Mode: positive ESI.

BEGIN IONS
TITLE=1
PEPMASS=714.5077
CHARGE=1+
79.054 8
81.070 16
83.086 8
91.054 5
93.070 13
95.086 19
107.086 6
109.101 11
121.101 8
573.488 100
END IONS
Level 3: PE 34:3 | C39H72NO8P | [M+H]+. Observed at 5.8 min.
Annotated peaks: 79.054: C6H7+; 81.070: C6H9+; 83.086: C6H11+; 91.054: C7H7+; 93.070: C7H9+; 95.086: C7H11+; 107.086: C8H11+; 109.101: C8H13+; 121.101: C9H13+; 573.488: C37H65O4+ (C2H8NO4P lost)

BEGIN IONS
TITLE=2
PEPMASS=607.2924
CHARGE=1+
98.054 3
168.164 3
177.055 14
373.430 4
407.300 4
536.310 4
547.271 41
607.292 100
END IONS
No annotation. Observed at 5.9 min.

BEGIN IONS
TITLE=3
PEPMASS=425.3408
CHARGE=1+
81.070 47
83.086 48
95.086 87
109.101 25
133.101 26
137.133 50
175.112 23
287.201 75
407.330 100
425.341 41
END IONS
The ion is C29H45O2+. Likely class: Steroids and steroid derivatives. Estimated probability 0.97. Observed at 5.7 min.
Annotated peaks: 81.070: C6H9+; 83.086: C6H11+; 95.086: C7H11+; 109.101: C8H13+; 133.101: C10H13+; 137.133: C10H17+; 175.112: C12H15O+; 287.201: C19H27O2+ (C10H18 lost); 407.330: C29H43O+ (H2O lost); 425.341: C29H45O2+ (precursor)

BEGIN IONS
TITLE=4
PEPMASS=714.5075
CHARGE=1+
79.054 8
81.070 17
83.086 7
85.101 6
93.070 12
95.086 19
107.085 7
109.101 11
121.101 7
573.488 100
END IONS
Lipid: PE 34:3 (C39H72NO8P, [M+H]+). Observed at 5.7 min.
Annotated peaks: 79.054: C6H7+; 81.070: C6H9+; 83.086: C6H11+; 85.101: C6H13+; 93.070: C7H9+; 95.086: C7H11+; 107.085: C8H11+; 109.101: C8H13+; 121.101: C9H13+; 573.488: C37H65O4+ (C2H8NO4P lost)

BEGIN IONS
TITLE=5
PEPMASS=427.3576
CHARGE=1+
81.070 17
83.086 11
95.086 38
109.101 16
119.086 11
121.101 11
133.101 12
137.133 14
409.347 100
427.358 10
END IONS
The ion is C29H47O2+. Likely class: Steroids and steroid derivatives. Estimated probability 0.99. Observed at 5.9 min.
Annotated peaks: 81.070: C6H9+; 83.086: C6H11+; 95.086: C7H11+; 109.101: C8H13+; 119.086: C9H11+; 121.101: C9H13+; 133.101: C10H13+; 137.133: C10H17+; 409.347: C29H45O+ (H2O lost); 427.358: C29H47O2+ (precursor)

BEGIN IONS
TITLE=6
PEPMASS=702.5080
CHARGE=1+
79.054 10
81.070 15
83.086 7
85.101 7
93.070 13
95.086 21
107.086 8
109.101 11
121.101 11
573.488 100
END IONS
The ion is C38H73NO8P+. Likely class: Glycerophospholipids. Estimated probability 0.99. Observed at 5.9 min.
Annotated peaks: 79.054: C6H7+; 81.070: C6H9+; 83.086: C6H11+; 85.101: C6H13+; 93.070: C7H9+; 95.086: C7H11+; 107.086: C8H11+; 109.101: C8H13+; 121.101: C9H13+; 573.488: C37H65O4+ (CH8NO4P lost)

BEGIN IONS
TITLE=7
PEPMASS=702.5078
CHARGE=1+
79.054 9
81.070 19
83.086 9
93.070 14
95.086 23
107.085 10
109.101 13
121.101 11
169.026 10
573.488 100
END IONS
The ion is C38H73NO8P+. Likely class: Glycerophospholipids. Estimated probability 0.99. Observed at 5.8 min.
Annotated peaks: 79.054: C6H7+; 81.070: C6H9+; 83.086: C6H11+; 93.070: C7H9+; 95.086: C7H11+; 107.085: C8H11+; 109.101: C8H13+; 121.101: C9H13+; 169.026: C4H10O5P+; 573.488: C37H65O4+ (CH8NO4P lost)

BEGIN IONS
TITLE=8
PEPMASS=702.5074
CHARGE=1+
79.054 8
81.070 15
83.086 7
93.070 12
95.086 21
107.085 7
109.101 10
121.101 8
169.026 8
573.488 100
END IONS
The ion is C38H73NO8P+. Likely class: Glycerophospholipids. Estimated probability 0.99. Observed at 5.6 min.
Annotated peaks: 79.054: C6H7+; 81.070: C6H9+; 83.086: C6H11+; 93.070: C7H9+; 95.086: C7H11+; 107.085: C8H11+; 109.101: C8H13+; 121.101: C9H13+; 169.026: C4H10O5P+; 573.488: C37H65O4+ (CH8NO4P lost)

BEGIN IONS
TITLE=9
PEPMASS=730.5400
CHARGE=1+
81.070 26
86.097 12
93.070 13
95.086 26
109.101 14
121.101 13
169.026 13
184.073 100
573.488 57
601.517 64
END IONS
phosphatidylcholine; PC 32:2; C40H76NO8P; [M+H]+. Only the total of carbons and double bonds is known. Observed at 5.6 min.
Annotated peaks: 81.070: C6H9+; 86.097: C5H12N+; 93.070: C7H9+; 95.086: C7H11+; 109.101: C8H13+; 121.101: C9H13+; 169.026: C4H10O5P+; 184.073: C5H15NO4P+; 573.488: C37H65O4+ (C3H12NO4P lost); 601.517: C39H69O4+ (CH8NO4P lost)

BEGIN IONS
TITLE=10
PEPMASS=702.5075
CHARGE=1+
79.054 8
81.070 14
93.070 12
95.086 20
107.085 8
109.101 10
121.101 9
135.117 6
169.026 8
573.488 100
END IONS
The ion is C38H73NO8P+. Estimated probability 0.99. Observed at 5.7 min.
Annotated peaks: 79.054: C6H7+; 81.070: C6H9+; 93.070: C7H9+; 95.086: C7H11+; 107.085: C8H11+; 109.101: C8H13+; 121.101: C9H13+; 135.117: C10H15+; 169.026: C4H10O5P+; 573.488: C37H65O4+ (CH8NO4P lost)

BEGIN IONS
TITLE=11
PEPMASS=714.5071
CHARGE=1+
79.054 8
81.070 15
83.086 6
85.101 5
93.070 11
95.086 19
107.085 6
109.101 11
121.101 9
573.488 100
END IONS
PE 34:3, C39H72NO8P, [M+H]+; phosphatidylethanolamine by its class-specific fragments. Observed at 5.6 min.
Annotated peaks: 79.054: C6H7+; 81.070: C6H9+; 83.086: C6H11+; 85.101: C6H13+; 93.070: C7H9+; 95.086: C7H11+; 107.085: C8H11+; 109.101: C8H13+; 121.101: C9H13+; 573.488: C37H65O4+ (C2H8NO4P lost)

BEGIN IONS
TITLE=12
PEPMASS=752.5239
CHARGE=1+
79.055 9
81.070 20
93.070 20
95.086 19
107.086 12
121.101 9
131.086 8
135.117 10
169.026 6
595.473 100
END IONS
The ion is C42H75NO8P+. Estimated probability 0.91. Observed at 5.9 min.
Annotated peaks: 79.055: C6H7+; 81.070: C6H9+; 93.070: C7H9+; 95.086: C7H11+; 107.086: C8H11+; 121.101: C9H13+; 131.086: C10H11+; 135.117: C10H15+; 169.026: C4H10O5P+; 595.473: C39H63O4+ (C3H12NO4P lost)

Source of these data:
Sample origin: Cucumis melo
Mass spectrometer: Q Exactive
Material: root, start section
Time: 5 days
Study: bacterized roots
Keywords: Bacterized melon roots
MassIVE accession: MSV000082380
